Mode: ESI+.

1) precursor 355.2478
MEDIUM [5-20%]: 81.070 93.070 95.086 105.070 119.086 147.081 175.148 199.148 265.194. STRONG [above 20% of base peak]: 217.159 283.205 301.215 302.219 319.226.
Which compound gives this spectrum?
Peaks explained: 301.215 C20H29O2+, 283.205 C20H27O+. Ion C20H35O5+, likely [M+H]+ of C20H34O5; structure open. Eluted at 243 s.
Chance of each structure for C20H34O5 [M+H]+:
- CCCCCC(O)CCC1C(O)CC(=O)C1CC=CCCCC(=O)O, p=19%
- CCCCCC(O)C=CC1CC(O)CC1(O)CC=CCCCC(=O)O, p=7%
- CCCCCC(O)C=CC1C(O)CC2OC(CCCC(=O)O)CCC21, p=3%
- 5-F2c-IsoP, CCCCCC=CCC1C(O)CC(O)C1C=CC(O)CCCC(=O)O, p=3%
- not listed, p=68%

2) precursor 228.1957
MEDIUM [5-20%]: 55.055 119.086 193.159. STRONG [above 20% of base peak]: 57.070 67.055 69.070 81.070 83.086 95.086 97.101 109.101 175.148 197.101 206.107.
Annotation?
Fragment formulas: 175.148 C13H19+, 109.101 C8H13+, 95.086 C7H11+, 83.086 C6H11+, 81.070 C6H9+, 69.070 C5H9+. Ion formula C13H26NO2+; adduct and structure open. Likely class: Fatty Acyls. Eluted at 244 s.

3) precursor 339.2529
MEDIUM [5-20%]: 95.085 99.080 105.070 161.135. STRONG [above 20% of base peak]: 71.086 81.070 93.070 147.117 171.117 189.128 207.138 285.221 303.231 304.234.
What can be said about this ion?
Assigned ions: 303.231 C20H31O2+, 285.221 C20H29O+, 171.117 C13H15+, 147.117 C11H15+, 93.070 C7H9+, 81.070 C6H9+. Level 3: related to the [M+H]+ ion of 13,14-dihydro-15-keto Prostaglandin F1-alpha, CCCCCC(=O)CCC1C(O)CC(O)C1CCCCCCC(=O)O, with -H2O (-18.0106 Da). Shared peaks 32, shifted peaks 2. That gives C20H35O4+. Suggests water lost: an anhydro form, or an in-source dehydration ion of the same compound. The link is tentative. Eluted at 250 s.

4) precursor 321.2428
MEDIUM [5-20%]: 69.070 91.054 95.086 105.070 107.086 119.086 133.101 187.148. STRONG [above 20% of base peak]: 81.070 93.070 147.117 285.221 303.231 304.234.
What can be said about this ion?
Peaks explained: 303.231 C20H31O2+, 285.221 C20H29O+, 147.117 C11H15+. Ion formula C20H33O3+; adduct and structure open. Eluted at 250 s.

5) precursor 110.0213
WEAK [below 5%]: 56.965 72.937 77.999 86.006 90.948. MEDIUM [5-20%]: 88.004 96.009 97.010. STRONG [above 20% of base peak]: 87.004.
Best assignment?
Unassigned. Eluted at 251 s.

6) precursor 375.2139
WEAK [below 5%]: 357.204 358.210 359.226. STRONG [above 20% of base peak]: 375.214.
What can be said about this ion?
Ion C20H32NaO5+, likely [M+Na]+ of C20H32O5; structure open. Eluted at 253 s.
Chance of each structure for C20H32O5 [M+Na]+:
- Prostaglandin E2, CCCCCC(O)C=CC1C(O)CC(=O)C1CC=CCCCC(=O)O, p=34%
- PGI2, CCCCCC(O)C=CC1C(O)CC2OC(=CCCCC(=O)O)CC21, p=18%
- CC1(CC(=O)O)CCC2(O1)C(CO)=CCC1C(C)(C)C(O)CCC12C, p=16%
- CC(C)C1C=C2C(O)CC3C(C)(C(=O)O)CCCC3(C)C2(O)C(O)C1, p=9%
- Prostaglandin H2, CCCCCC(O)C=CC1C2CC(OO2)C1CC=CCCCC(=O)O, p=4%
- not listed, p=19%

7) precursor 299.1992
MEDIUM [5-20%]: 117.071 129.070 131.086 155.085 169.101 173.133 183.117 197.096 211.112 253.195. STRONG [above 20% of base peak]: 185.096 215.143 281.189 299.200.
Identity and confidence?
Fragments: 281.189 C20H25O+, 215.143 C15H19O+, 185.096 C13H13O+, 131.086 C10H11+. Ion formula C20H27O2+; adduct and structure open. Eluted at 257 s.

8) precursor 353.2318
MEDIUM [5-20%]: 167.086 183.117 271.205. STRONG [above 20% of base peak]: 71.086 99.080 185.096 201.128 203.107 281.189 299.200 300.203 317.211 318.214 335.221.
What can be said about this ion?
Neutral losses: H4O2 (two waters) to 317.211. Tentative: 13,14-dihydro-15-keto Prostaglandin D2 (C20H32O5, [M+H]+), CCCCCC(=O)CCC1C(=O)CC(O)C1CC=CCCCC(=O)O, or a close isomer. Compound class: Fatty Acyls. Eluted at 258 s.

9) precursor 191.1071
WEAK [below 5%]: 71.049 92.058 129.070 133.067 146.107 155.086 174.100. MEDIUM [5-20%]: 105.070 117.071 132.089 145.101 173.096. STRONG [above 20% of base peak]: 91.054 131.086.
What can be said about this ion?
Peaks explained: 131.086 C10H11+, 91.054 C7H7+. Ion formula C12H15O2+; adduct and structure open. Eluted at 258 s.

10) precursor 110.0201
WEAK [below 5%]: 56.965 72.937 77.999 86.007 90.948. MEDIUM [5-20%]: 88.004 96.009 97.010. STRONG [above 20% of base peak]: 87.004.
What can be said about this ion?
Not annotated. Eluted at 261 s.

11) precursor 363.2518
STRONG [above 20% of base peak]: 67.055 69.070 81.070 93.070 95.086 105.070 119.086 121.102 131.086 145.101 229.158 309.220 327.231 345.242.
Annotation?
Peaks explained: 327.231 C22H31O2+, 95.086 C7H11+, 93.070 C7H9+, 81.070 C6H9+. Ion formula C22H35O4+; adduct and structure open. Eluted at 265 s.

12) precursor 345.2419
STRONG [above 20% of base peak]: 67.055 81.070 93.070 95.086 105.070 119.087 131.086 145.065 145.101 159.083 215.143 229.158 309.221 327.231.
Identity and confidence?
Peaks explained: 327.231 C22H31O2+, 309.221 C22H29O+, 215.143 C15H19O+. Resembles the [M+H-H2O]+ spectrum of Prostaglandin A1 (CCCCCC(O)C=CC1C=CC(=O)C1CCCCCCC(=O)O, m/z 319.2268); the precursor differs by +C2H2. (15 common, 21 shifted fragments) That gives C22H33O3+. Treat the relationship as a lead only. May be an in-source fragment of scan 11. Eluted at 265 s.

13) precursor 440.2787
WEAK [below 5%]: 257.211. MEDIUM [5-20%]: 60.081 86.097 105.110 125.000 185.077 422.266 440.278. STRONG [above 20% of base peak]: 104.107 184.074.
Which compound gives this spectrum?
Assigned ions: 422.266 C20H41NO6P+, 184.074 C5H15NO4P+, 104.107 C5H14NO+, 86.097 C5H12N+. LPC 12:0, C20H42NO7P, [M+H]+; lysophosphatidylcholine by its class-specific fragments. The spectrum gives chain length, not branching or attachment site. Eluted at 266 s.

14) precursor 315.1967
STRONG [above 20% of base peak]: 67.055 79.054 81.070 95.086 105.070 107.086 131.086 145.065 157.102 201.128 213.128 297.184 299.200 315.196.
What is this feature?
Ion formula C20H27O3+; adduct and structure open. Eluted at 267 s.

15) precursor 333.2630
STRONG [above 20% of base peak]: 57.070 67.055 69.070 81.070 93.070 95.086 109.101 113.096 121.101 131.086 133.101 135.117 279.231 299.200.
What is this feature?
Ion C18H37O5+, likely [M+H]+ of C18H36O5; structure open. Likely class: Fatty Acyls. Eluted at 268 s.
Chance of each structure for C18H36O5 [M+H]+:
- CCCCCC(O)C(O)CC(O)CCCCCCCCC(=O)O (in silico), p=5%
- 9,10,13-trihydroxystearic acid, CCCCCC(O)CCC(O)C(O)CCCCCCCC(=O)O, p=4%
- 9,12,13-trihydroxyoctadecanoic acid, CCCCCC(O)C(O)CCC(O)CCCCCCCC(=O)O (in silico), p=3%
- not listed, p=88%

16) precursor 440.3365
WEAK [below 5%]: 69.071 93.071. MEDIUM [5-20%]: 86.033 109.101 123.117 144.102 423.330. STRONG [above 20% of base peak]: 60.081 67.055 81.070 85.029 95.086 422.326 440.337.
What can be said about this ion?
Main product ions: 95.086 C7H11+, 85.029 C4H5O2+, 81.070 C6H9+. [M+H]+ of CAR 18:2;O, C25H45NO5 (rule-based lipid annotation). Eluted at 273 s.

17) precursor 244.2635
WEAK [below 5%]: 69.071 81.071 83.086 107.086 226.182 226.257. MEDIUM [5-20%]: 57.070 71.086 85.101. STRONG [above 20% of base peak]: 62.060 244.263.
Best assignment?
Assigned ions: 62.060 C2H8NO+, 57.070 C4H9+. Ion C15H34NO+, likely [M+H]+ of C15H33NO; structure open. Eluted at 274 s.
Chance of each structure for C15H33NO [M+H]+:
- 2-(tridecan-2-ylamino)ethanol, CCCCCCCCCCCC(C)NCCO, p=16%
- not listed, p=84%

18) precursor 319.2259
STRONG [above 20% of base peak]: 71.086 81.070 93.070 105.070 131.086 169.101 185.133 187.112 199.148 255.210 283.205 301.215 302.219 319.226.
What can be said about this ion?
Ion formula C20H31O3+; adduct and structure open. Eluted at 276 s.

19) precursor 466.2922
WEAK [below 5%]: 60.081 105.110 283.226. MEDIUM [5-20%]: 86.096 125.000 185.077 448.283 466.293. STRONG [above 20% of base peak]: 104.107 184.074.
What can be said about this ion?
Main product ions: 184.074 C5H15NO4P+, 104.107 C5H14NO+. lysophosphatidylcholine; LPC 14:1; C22H44NO7P; [M+H]+. Double-bond position and branching are not determined. Eluted at 277 s.

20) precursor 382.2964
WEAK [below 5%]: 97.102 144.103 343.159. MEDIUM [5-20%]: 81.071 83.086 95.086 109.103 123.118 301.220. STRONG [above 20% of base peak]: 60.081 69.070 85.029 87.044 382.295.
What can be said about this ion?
Fragment formulas: 87.044 C4H7O2+, 85.029 C4H5O2+, 69.070 C5H9+, 60.081 C3H10N+. Ion formula C22H40NO4+; adduct and structure open. Eluted at 279 s.

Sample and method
Species: Mus musculus
Instrument: Q-Exactive
Preparation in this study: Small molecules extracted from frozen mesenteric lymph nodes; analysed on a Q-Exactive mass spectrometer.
Run details: treatment: room air control; medium: high-fat diet; genotype: LDLR knockout; latitude and longitude as deposited: 32.84 N, 117.26 W; material: mesenteric lymph node; time: 8 weeks
Title: Mouse Mesenteric Lymph Node Metabolites
Keywords: Mouse, Lymph Node
